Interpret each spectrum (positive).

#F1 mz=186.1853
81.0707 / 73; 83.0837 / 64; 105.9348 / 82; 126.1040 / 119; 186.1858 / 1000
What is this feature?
The ion is C11H24NO+. Estimated probability 0.97. Elutes at 5.6 min.
Annotated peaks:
  81.0707: C6H9+
  186.1858: precursor

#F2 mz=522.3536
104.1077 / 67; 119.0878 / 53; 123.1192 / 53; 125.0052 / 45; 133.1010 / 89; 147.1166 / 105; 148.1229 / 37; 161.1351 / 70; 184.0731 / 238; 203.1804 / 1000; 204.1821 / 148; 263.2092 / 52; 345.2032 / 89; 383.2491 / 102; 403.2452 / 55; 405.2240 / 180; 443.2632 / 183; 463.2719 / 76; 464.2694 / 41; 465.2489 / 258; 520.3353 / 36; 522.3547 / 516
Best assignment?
The ion is C26H53NO7P+. Likely class: Glycerophospholipids. Estimated probability 1.00. Elutes at 6.1 min.
Annotated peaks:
  104.1077: C5H14NO+
  147.1166: C11H15+
  184.0731: C5H15NO4P+
  345.2032: C14H34O7P+
  522.3547: precursor

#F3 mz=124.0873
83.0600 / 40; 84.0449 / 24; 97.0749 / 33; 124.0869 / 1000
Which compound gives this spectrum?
The ion is C6H10N3+. Estimated probability 0.96. Elutes at 7.0 min.
Annotated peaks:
  83.0600: C4H7N2+ (loss of C2H3N)
  97.0749: C5H9N2+ (loss of HCN)
  124.0869: precursor

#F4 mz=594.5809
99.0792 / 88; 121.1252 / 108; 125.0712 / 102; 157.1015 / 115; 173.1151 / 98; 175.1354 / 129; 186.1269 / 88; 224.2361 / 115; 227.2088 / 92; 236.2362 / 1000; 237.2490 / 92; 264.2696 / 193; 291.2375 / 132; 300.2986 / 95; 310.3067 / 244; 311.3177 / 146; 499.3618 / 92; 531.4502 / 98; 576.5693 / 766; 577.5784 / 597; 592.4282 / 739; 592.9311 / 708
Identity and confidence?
The ion is C38H76NO3+. Estimated probability 0.91. Elutes at 9.3 min.
Annotated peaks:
  99.0792: C6H11O+
  157.1015: C12H13+
  175.1354: C12H17N+•
  224.2361: C15H30N+
  236.2362: C16H30N+
  264.2696: C18H34N+
  576.5693: C38H74NO2+ (loss of H2O)

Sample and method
Organism: Homo sapiens
MS platform: maXis
Study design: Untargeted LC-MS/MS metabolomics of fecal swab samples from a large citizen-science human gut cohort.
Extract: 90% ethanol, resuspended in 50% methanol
Material: feces
Clinical group: unhealthy (not otherwise specified)
Dataset: AmericanGut3K dataset
